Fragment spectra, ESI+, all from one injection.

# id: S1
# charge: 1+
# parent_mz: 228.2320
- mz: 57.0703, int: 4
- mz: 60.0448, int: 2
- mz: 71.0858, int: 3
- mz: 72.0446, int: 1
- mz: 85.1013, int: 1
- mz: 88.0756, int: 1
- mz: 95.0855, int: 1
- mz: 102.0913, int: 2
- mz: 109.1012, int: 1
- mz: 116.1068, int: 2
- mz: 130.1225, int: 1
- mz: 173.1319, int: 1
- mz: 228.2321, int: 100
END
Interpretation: Ion C14H30NO+, likely [M+H]+ of C14H29NO; structure open. Elutes at 159 s.
Peak assignments: m/z 57.0703 C4H9+ | m/z 60.0448 C2H6NO+ | m/z 71.0858 C5H11+ | m/z 72.0446 C3H6NO+ | m/z 85.1013 C6H13+ | m/z 88.0756 C4H10NO+ | m/z 95.0855 C7H11+ | m/z 102.0913 C5H12NO+ | m/z 109.1012 C8H13+ | m/z 116.1068 C6H14NO+ | m/z 130.1225 C7H16NO+ (loss of C7H14) | m/z 228.2321 precursor
Structure candidates for C14H29NO [M+H]+, most likely first: N-dodecylacetamide, CCCCCCCCCCCCNC(C)=O 0.11 | Tetradecanamide, CCCCCCCCCCCCCC(N)=O 0.03 | not listed 0.86

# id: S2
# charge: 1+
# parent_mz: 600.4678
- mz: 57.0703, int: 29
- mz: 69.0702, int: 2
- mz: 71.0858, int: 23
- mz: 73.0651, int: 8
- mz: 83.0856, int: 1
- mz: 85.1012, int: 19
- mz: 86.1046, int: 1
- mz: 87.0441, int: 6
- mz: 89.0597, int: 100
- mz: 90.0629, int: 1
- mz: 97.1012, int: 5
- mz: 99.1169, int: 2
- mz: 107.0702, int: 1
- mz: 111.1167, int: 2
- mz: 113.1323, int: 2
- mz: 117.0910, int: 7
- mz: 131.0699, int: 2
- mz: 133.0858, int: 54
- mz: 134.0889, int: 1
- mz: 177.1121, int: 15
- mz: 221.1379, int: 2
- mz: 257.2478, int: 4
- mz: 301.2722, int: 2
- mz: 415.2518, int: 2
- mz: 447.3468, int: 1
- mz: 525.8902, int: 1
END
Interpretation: [M+NH4]+, C30H62O10, CCCCCCCCCCCCOCCOCCOCCOCCOCCOCCOCCOCCOCCO, Polidocanol [level 2] The spectrum does not place double bonds or branches. Elutes at 161 s.
Peak assignments: m/z 57.0703 C4H9+ | m/z 69.0702 C5H9+ | m/z 71.0858 C5H11+ | m/z 73.0651 C4H9O+ | m/z 83.0856 C6H11+ | m/z 85.1012 C6H13+ | m/z 87.0441 C4H7O2+ | m/z 89.0597 C4H9O2+ | m/z 97.1012 C7H13+ | m/z 99.1169 C7H15+ | m/z 107.0702 C4H11O3+ | m/z 111.1167 C8H15+ | m/z 113.1323 C8H17+ | m/z 117.0910 C6H13O2+ | m/z 131.0699 C6H11O3+ | m/z 133.0858 C6H13O3+ | m/z 177.1121 C8H17O4+ | m/z 221.1379 C10H21O5+ | m/z 257.2478 C16H33O2+ | m/z 301.2722 C18H37O3+

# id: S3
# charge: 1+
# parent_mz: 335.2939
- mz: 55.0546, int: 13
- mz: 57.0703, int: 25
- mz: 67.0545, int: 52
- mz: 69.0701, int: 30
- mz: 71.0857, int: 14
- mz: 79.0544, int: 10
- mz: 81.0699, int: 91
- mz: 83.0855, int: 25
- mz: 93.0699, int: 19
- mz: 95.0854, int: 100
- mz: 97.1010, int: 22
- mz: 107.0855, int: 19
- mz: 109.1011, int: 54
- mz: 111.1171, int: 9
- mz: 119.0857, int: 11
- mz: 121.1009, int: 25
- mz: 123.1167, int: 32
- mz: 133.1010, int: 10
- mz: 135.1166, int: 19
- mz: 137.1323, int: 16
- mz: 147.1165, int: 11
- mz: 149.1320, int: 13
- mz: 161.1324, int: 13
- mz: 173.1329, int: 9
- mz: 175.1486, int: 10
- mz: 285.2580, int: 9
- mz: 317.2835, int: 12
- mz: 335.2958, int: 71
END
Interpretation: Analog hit: FA 18:2;O | [M+H-H2O]+ | delta +56.0626 | +C4H8. 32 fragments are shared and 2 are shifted. Ion formula C22H39O2+. Reads as C4H8 more (longer chain). The scaffold is a hypothesis. Elutes at 164 s.
Peak assignments: m/z 55.0546 C4H7+ | m/z 57.0703 C4H9+ | m/z 67.0545 C5H7+ | m/z 69.0701 C5H9+ | m/z 71.0857 C5H11+ | m/z 79.0544 C6H7+ | m/z 81.0699 C6H9+ | m/z 83.0855 C6H11+ | m/z 93.0699 C7H9+ | m/z 95.0854 C7H11+ | m/z 97.1010 C7H13+ | m/z 107.0855 C8H11+ | m/z 109.1011 C8H13+ | m/z 111.1171 C8H15+ | m/z 119.0857 C9H11+ | m/z 121.1009 C9H13+ | m/z 123.1167 C9H15+ | m/z 133.1010 C10H13+ | m/z 135.1166 C10H15+ | m/z 137.1323 C10H17+ | m/z 147.1165 C11H15+ | m/z 149.1320 C11H17+ | m/z 161.1324 C12H17+ | m/z 173.1329 C13H17+ | m/z 175.1486 C13H19+ | m/z 317.2835 C22H37O+ (loss of H2O) | m/z 335.2958 precursor

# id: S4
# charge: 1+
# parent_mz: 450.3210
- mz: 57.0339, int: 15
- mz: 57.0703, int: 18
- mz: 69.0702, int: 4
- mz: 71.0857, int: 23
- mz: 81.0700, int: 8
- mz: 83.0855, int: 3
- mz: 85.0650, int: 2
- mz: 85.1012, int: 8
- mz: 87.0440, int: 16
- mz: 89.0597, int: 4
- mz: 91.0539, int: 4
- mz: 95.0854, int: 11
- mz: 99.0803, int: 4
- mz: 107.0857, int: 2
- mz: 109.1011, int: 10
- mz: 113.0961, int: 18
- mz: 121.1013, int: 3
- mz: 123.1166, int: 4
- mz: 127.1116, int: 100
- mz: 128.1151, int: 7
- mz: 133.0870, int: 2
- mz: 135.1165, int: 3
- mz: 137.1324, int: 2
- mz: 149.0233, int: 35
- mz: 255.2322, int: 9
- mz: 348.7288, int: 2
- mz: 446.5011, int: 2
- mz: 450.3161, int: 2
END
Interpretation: Composition C26H44NO5+; not identified further. Elutes at 164 s.
Peak assignments: m/z 57.0339 C3H5O+ | m/z 57.0703 C4H9+ | m/z 71.0857 C5H11+ | m/z 81.0700 C6H9+ | m/z 85.1012 C6H13+ | m/z 87.0440 C4H7O2+ | m/z 91.0539 C7H7+ | m/z 95.0854 C7H11+ | m/z 99.0803 C6H11O+ | m/z 109.1011 C8H13+ | m/z 113.0961 C7H13O+ | m/z 123.1166 C9H15+ | m/z 127.1116 C8H15O+ | m/z 149.0233 C8H5O3+ | m/z 255.2322 C16H31O2+ | m/z 450.3161 precursor

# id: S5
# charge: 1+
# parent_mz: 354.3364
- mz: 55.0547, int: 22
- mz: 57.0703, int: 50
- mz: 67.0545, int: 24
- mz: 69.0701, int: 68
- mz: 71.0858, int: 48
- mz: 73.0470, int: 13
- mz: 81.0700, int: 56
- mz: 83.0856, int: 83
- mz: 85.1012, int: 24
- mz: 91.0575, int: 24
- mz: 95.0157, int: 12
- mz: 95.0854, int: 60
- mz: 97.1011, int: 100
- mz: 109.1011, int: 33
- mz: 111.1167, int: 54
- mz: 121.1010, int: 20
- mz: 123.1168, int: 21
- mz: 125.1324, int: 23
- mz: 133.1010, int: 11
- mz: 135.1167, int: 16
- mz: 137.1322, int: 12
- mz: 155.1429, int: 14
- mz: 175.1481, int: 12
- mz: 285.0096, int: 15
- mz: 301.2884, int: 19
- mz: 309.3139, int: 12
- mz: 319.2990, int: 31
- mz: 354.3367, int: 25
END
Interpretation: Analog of FA 22:1 amide; mass difference +15.9949, +O. 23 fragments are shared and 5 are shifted. That gives C22H43NO2 ([M+H]+). The link is tentative. Elutes at 166 s.
Peak assignments: m/z 55.0547 C4H7+ | m/z 57.0703 C4H9+ | m/z 67.0545 C5H7+ | m/z 69.0701 C5H9+ | m/z 71.0858 C5H11+ | m/z 81.0700 C6H9+ | m/z 83.0856 C6H11+ | m/z 85.1012 C6H13+ | m/z 95.0854 C7H11+ | m/z 97.1011 C7H13+ | m/z 109.1011 C8H13+ | m/z 111.1167 C8H15+ | m/z 121.1010 C9H13+ | m/z 123.1168 C9H15+ | m/z 125.1324 C9H17+ | m/z 135.1167 C10H15+ | m/z 137.1322 C10H17+ | m/z 319.2990 C22H39O+ (loss of H2O + NH3) | m/z 354.3367 precursor

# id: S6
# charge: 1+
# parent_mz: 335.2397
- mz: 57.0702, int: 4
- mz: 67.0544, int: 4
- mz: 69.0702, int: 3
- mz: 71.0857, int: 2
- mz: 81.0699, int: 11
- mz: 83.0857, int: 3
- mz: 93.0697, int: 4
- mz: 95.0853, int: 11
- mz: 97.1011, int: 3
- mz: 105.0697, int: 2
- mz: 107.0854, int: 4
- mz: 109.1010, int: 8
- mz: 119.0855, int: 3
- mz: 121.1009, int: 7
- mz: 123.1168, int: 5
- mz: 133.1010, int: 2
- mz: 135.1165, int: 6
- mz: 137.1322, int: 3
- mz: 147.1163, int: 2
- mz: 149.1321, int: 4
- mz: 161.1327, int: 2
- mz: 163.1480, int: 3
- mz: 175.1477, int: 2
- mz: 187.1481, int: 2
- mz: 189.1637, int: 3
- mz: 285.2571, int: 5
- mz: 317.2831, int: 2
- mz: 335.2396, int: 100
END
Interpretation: Precursor ion composition C21H35OS+; no structure assigned. Elutes at 167 s.
Peak assignments: m/z 57.0702 C4H9+ | m/z 67.0544 C5H7+ | m/z 69.0702 C5H9+ | m/z 71.0857 C5H11+ | m/z 81.0699 C6H9+ | m/z 83.0857 C6H11+ | m/z 93.0697 C7H9+ | m/z 95.0853 C7H11+ | m/z 97.1011 C7H13+ | m/z 105.0697 C8H9+ | m/z 107.0854 C8H11+ | m/z 109.1010 C8H13+ | m/z 119.0855 C9H11+ | m/z 121.1009 C9H13+ | m/z 123.1168 C9H15+ | m/z 133.1010 C10H13+ | m/z 135.1165 C10H15+ | m/z 137.1322 C10H17+ | m/z 147.1163 C11H15+ | m/z 149.1321 C11H17+ | m/z 161.1327 C12H17+ | m/z 163.1480 C12H19+ | m/z 175.1477 C13H19+ | m/z 187.1481 C14H19+ | m/z 189.1637 C14H21+ | m/z 285.2571 C21H33+ (loss of H2OS) | m/z 335.2396 precursor

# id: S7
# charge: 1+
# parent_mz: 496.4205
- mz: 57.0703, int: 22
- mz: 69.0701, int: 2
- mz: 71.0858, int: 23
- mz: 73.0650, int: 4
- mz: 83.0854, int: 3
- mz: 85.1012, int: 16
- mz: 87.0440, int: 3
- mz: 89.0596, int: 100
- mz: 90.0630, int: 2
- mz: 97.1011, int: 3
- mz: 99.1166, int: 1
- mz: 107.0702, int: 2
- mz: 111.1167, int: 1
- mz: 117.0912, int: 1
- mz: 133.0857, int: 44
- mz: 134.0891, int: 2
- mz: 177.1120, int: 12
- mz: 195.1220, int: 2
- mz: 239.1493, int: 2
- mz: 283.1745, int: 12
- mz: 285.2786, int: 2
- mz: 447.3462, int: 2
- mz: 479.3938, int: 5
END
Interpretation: Ion C26H58NO7+, likely [M+NH4]+ of C26H54O7; structure open. Elutes at 168 s.
Peak assignments: m/z 57.0703 C4H9+ | m/z 71.0858 C5H11+ | m/z 85.1012 C6H13+ | m/z 283.1745 C12H27O7+ | m/z 479.3938 C26H55O7+ (loss of NH3)
Structure candidates for C26H54O7 [M+NH4]+, most likely first: 3,6,9,12,15,18-Hexaoxadotriacontan-1-ol, CCCCCCCCCCCCCCOCCOCCOCCOCCOCCOCCO 0.53 | not listed 0.47

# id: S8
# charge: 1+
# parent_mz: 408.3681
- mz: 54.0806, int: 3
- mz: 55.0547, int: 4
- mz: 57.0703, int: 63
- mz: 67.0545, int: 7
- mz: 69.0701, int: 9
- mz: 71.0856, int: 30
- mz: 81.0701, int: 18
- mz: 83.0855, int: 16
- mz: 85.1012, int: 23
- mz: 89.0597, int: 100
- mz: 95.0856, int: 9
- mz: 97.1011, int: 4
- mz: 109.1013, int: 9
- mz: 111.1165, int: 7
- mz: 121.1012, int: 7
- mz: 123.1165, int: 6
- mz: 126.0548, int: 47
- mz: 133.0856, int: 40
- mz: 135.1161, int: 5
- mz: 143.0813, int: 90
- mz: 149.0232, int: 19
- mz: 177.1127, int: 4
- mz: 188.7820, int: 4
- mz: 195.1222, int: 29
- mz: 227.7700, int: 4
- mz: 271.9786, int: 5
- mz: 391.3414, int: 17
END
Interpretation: Composition C22H50NO5+; not identified further. Another ion of the same compound would help confirm this. Elutes at 169 s.
Peak assignments: m/z 55.0547 C4H7+ | m/z 57.0703 C4H9+ | m/z 67.0545 C5H7+ | m/z 69.0701 C5H9+ | m/z 71.0856 C5H11+ | m/z 81.0701 C6H9+ | m/z 83.0855 C6H11+ | m/z 85.1012 C6H13+ | m/z 95.0856 C7H11+ | m/z 97.1011 C7H13+ | m/z 109.1013 C8H13+ | m/z 111.1165 C8H15+ | m/z 121.1012 C9H13+ | m/z 123.1165 C9H15+ | m/z 135.1161 C10H15+ | m/z 195.1222 C8H19O5+ | m/z 391.3414 C22H47O5+ (loss of NH3)

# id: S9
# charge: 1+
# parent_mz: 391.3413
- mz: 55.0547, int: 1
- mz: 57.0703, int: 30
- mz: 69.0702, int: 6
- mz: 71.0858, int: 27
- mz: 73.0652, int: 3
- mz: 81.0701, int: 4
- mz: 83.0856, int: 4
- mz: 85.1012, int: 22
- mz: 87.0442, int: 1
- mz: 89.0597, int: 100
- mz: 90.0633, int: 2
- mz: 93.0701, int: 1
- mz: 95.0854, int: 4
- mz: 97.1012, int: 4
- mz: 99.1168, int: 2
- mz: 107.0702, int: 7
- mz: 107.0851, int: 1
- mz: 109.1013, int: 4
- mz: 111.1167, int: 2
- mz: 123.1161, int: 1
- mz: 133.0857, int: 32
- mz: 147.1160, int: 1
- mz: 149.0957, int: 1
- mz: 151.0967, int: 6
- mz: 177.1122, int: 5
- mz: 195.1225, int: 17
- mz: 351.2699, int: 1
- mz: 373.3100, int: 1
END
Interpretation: Composition C22H47O5+; not identified further. Possibly an in-source product of S8. Elutes at 170 s.
Peak assignments: m/z 57.0703 C4H9+ | m/z 69.0702 C5H9+ | m/z 71.0858 C5H11+ | m/z 81.0701 C6H9+ | m/z 83.0856 C6H11+ | m/z 85.1012 C6H13+ | m/z 97.1012 C7H13+ | m/z 107.0702 C4H11O3+ | m/z 109.1013 C8H13+ | m/z 151.0967 C6H15O4+ | m/z 195.1225 C8H19O5+

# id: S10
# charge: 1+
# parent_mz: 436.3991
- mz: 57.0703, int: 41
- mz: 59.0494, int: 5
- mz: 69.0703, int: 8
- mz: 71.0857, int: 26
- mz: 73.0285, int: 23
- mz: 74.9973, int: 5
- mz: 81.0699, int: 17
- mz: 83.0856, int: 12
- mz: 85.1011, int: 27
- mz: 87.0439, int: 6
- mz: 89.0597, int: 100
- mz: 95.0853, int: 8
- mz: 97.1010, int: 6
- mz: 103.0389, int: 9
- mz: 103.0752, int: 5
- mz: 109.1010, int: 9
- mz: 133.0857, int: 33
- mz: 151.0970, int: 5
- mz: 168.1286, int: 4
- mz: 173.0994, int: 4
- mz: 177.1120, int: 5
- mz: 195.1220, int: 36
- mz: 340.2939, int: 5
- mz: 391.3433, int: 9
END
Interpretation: Ion C24H54NO5+, likely [M+NH4]+ of C24H50O5; structure open. Elutes at 170 s.
Peak assignments: m/z 57.0703 C4H9+ | m/z 59.0494 C3H7O+ | m/z 69.0703 C5H9+ | m/z 71.0857 C5H11+ | m/z 73.0285 C3H5O2+ | m/z 81.0699 C6H9+ | m/z 83.0856 C6H11+ | m/z 85.1011 C6H13+ | m/z 87.0439 C4H7O2+ | m/z 95.0853 C7H11+ | m/z 97.1010 C7H13+ | m/z 103.0389 C4H7O3+ | m/z 103.0752 C5H11O2+ | m/z 109.1010 C8H13+ | m/z 151.0970 C6H15O4+ | m/z 195.1220 C8H19O5+
Structure candidates for C24H50O5 [M+NH4]+, most likely first: 2-[2-[2-(2-hexadecoxyethoxy)ethoxy]ethoxy]ethanol, CCCCCCCCCCCCCCCCOCCOCCOCCOCCO 0.49 | not listed 0.51

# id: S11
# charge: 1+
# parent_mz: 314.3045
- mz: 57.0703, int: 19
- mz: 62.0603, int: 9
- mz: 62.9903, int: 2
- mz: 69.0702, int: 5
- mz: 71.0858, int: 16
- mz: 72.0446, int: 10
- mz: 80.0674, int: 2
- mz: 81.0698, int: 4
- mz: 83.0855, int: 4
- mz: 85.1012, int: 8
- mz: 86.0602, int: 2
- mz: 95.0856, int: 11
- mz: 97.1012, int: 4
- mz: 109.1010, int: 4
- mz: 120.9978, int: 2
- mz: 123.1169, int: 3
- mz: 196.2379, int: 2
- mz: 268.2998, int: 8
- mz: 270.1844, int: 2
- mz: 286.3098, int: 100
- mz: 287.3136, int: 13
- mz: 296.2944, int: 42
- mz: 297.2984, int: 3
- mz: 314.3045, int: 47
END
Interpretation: Ion C19H40NO2+, likely [M+H]+ of C19H39NO2; structure open. Elutes at 170 s.
Peak assignments: m/z 57.0703 C4H9+ | m/z 62.0603 C2H8NO+ | m/z 69.0702 C5H9+ | m/z 71.0858 C5H11+ | m/z 72.0446 C3H6NO+ | m/z 81.0698 C6H9+ | m/z 85.1012 C6H13+ | m/z 95.0856 C7H11+ | m/z 109.1010 C8H13+ | m/z 268.2998 C18H38N+ (loss of CH2O2) | m/z 286.3098 C18H40NO+ (loss of CO) | m/z 296.2944 C19H38NO+ (loss of H2O) | m/z 314.3045 precursor

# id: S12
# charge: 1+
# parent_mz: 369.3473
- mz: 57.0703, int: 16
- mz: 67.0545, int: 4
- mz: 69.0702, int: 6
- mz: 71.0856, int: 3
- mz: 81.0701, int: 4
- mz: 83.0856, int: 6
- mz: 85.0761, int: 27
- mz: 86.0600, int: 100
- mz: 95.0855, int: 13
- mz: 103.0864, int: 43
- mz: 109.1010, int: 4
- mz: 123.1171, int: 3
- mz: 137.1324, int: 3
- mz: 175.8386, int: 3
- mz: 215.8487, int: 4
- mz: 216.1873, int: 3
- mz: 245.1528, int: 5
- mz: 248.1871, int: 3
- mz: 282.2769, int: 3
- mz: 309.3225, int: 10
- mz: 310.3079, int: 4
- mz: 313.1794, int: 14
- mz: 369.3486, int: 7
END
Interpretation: Ion C22H45N2O2+, likely [M+H]+ of C22H44N2O2; structure open. Elutes at 173 s.
Peak assignments: m/z 57.0703 C4H9+ | m/z 69.0702 C5H9+ | m/z 81.0701 C6H9+ | m/z 83.0856 C6H11+ | m/z 85.0761 C4H9N2+ | m/z 86.0600 C4H8NO+ | m/z 95.0855 C7H11+ | m/z 103.0864 C4H11N2O+ | m/z 109.1010 C8H13+ | m/z 369.3486 precursor
Structure candidates for C22H44N2O2 [M+H]+, most likely first: CCCCCCCCCCCCCCCCCC(=O)NCCNC(C)=O (in silico) 0.17 | not listed 0.83

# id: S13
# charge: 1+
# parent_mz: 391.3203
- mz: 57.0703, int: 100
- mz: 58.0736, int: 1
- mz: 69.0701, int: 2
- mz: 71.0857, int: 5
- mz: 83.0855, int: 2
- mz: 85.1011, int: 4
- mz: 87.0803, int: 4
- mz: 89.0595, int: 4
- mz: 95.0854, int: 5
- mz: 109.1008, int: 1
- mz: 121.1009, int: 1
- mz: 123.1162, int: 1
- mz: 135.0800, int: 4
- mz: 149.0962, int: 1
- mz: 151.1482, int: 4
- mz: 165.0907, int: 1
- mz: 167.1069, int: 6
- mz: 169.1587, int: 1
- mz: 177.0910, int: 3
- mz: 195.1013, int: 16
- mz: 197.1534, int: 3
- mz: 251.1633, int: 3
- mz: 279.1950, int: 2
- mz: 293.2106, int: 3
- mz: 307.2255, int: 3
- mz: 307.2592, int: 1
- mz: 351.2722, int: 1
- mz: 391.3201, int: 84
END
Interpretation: Composition C25H43O3+; not identified further. Elutes at 173 s.
Peak assignments: m/z 57.0703 C4H9+ | m/z 71.0857 C5H11+ | m/z 95.0854 C7H11+ | m/z 135.0800 C9H11O+ | m/z 167.1069 C10H15O2+ | m/z 195.1013 C11H15O3+ | m/z 391.3201 precursor

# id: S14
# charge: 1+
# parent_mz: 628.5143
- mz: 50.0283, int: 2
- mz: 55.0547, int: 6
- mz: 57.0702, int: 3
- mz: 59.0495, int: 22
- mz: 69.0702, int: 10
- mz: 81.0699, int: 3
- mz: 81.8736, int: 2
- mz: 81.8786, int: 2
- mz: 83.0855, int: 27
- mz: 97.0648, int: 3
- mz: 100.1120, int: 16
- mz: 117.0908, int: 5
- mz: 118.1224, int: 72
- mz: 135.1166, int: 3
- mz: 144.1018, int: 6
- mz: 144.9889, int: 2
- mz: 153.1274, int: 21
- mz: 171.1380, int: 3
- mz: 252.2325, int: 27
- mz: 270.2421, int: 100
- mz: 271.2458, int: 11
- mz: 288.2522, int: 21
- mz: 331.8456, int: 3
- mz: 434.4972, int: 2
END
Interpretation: Composition C36H70NO7+; not identified further. Elutes at 174 s.
Peak assignments: m/z 55.0547 C4H7+ | m/z 59.0495 C3H7O+ | m/z 69.0702 C5H9+ | m/z 83.0855 C6H11+ | m/z 100.1120 C6H14N+ | m/z 117.0908 C6H13O2+ | m/z 118.1224 C6H16NO+ | m/z 144.1018 C7H14NO2+ | m/z 153.1274 C10H17O+ | m/z 252.2325 C16H30NO+ | m/z 270.2421 C16H32NO2+ | m/z 288.2522 C16H34NO3+

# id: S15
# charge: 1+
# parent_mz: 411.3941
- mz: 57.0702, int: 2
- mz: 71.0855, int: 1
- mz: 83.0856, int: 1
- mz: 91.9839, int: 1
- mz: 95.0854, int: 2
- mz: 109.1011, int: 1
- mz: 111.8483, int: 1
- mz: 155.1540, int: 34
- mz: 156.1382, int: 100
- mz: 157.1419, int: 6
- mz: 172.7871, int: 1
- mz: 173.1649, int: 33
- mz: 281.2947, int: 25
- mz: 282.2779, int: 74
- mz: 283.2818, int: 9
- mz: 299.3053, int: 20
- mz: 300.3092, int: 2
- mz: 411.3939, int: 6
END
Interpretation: Ion C25H51N2O2+, likely [M+H]+ of C25H50N2O2; structure open. Likely class: Fatty Acyls. Elutes at 178 s.
Peak assignments: m/z 155.1540 C9H19N2+ | m/z 156.1382 C9H18NO+ | m/z 173.1649 C9H21N2O+ | m/z 281.2947 C18H37N2+ | m/z 282.2779 C18H36NO+ | m/z 299.3053 C18H39N2O+ | m/z 411.3939 precursor
Structure candidates for C25H50N2O2 [M+H]+, most likely first: CCCCCCCCCCCCCCCC(=O)NCCNC(=O)CCCCCC (in silico) 0.13 | not listed 0.87

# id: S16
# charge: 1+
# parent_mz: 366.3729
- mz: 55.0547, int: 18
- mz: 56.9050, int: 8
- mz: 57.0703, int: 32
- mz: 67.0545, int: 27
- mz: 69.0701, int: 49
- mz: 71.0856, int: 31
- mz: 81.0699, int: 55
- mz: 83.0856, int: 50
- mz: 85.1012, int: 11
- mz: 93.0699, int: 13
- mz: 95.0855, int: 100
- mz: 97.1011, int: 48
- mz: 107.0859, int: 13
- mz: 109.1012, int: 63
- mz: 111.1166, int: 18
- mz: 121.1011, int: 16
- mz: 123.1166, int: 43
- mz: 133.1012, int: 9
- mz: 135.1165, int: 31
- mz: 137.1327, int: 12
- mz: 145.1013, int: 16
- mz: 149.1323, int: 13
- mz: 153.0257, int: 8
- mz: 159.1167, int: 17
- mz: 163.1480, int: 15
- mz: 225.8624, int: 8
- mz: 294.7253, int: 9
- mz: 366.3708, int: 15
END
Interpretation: Composition C24H48NO+; not identified further. Elutes at 181 s.
Peak assignments: m/z 55.0547 C4H7+ | m/z 57.0703 C4H9+ | m/z 67.0545 C5H7+ | m/z 69.0701 C5H9+ | m/z 71.0856 C5H11+ | m/z 81.0699 C6H9+ | m/z 83.0856 C6H11+ | m/z 85.1012 C6H13+ | m/z 93.0699 C7H9+ | m/z 95.0855 C7H11+ | m/z 97.1011 C7H13+ | m/z 107.0859 C8H11+ | m/z 109.1012 C8H13+ | m/z 111.1166 C8H15+ | m/z 121.1011 C9H13+ | m/z 123.1166 C9H15+ | m/z 133.1012 C10H13+ | m/z 135.1165 C10H15+ | m/z 137.1327 C10H17+ | m/z 149.1323 C11H17+ | m/z 163.1480 C12H19+ | m/z 366.3708 precursor

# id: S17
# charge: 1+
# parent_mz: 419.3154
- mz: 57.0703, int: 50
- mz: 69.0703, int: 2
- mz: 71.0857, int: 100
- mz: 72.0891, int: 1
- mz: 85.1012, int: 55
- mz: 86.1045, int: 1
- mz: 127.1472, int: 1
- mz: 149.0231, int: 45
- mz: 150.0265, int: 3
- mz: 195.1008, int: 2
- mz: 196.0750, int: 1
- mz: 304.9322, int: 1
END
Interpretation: Composition C26H43O4+; not identified further. Likely class: Benzene and substituted derivatives. Elutes at 183 s.
Peak assignments: m/z 57.0703 C4H9+ | m/z 71.0857 C5H11+ | m/z 85.1012 C6H13+ | m/z 149.0231 C8H5O3+

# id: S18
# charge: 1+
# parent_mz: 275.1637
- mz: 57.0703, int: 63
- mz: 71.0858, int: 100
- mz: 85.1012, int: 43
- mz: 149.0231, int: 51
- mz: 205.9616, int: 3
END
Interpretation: Composition C17H23O3+; not identified further. Elutes at 185 s.
Peak assignments: m/z 57.0703 C4H9+ | m/z 71.0858 C5H11+ | m/z 85.1012 C6H13+ | m/z 149.0231 C8H5O3+
Structure candidates for C17H24O4 [M+H-H2O]+, most likely first: monoisononyl phthalate, CC(C)CCCCCCOC(=O)c1ccccc1C(=O)O 0.22 | 2-(3,5,5-trimethylhexoxycarbonyl)benzoic acid, CC(CCOC(=O)c1ccccc1C(=O)O)CC(C)(C)C 0.05 | not listed 0.73

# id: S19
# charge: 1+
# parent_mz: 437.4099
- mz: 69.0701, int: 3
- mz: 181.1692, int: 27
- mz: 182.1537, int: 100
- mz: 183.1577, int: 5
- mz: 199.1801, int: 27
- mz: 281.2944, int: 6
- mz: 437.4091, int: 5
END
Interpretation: Level 4: C27H52N2O2 | [M+H]+. Elutes at 185 s.
Peak assignments: m/z 181.1692 C11H21N2+ | m/z 182.1537 C11H20NO+ | m/z 199.1801 C11H23N2O+ | m/z 281.2944 C18H37N2+ | m/z 437.4091 precursor

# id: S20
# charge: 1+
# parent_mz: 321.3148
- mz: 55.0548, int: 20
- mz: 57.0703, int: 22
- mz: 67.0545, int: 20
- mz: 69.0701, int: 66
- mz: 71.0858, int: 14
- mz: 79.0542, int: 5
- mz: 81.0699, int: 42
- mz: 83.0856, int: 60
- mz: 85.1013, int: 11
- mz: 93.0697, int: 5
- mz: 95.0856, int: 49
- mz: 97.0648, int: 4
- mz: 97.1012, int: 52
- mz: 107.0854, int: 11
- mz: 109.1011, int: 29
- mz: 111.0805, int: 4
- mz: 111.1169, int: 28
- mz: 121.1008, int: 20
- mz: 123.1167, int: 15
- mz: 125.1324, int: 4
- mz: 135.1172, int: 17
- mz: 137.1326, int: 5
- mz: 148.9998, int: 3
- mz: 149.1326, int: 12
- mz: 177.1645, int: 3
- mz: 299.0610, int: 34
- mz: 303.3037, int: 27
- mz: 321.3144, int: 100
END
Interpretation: Composition C22H41O+; not identified further. Elutes at 188 s.
Peak assignments: m/z 55.0548 C4H7+ | m/z 57.0703 C4H9+ | m/z 67.0545 C5H7+ | m/z 69.0701 C5H9+ | m/z 71.0858 C5H11+ | m/z 79.0542 C6H7+ | m/z 81.0699 C6H9+ | m/z 83.0856 C6H11+ | m/z 85.1013 C6H13+ | m/z 93.0697 C7H9+ | m/z 95.0856 C7H11+ | m/z 97.0648 C6H9O+ | m/z 97.1012 C7H13+ | m/z 107.0854 C8H11+ | m/z 109.1011 C8H13+ | m/z 111.0805 C7H11O+ | m/z 111.1169 C8H15+ | m/z 121.1008 C9H13+ | m/z 123.1167 C9H15+ | m/z 125.1324 C9H17+ | m/z 135.1172 C10H15+ | m/z 137.1326 C10H17+ | m/z 149.1326 C11H17+ | m/z 177.1645 C13H21+ | m/z 303.3037 C22H39+ (loss of H2O) | m/z 321.3144 precursor

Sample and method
Instrument: Q Exactive
Method: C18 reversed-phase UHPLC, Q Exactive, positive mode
Run type: blank
Dataset: SEED - Rat Cecum
Tags: SEED, CMI, rat, cecum
Accession: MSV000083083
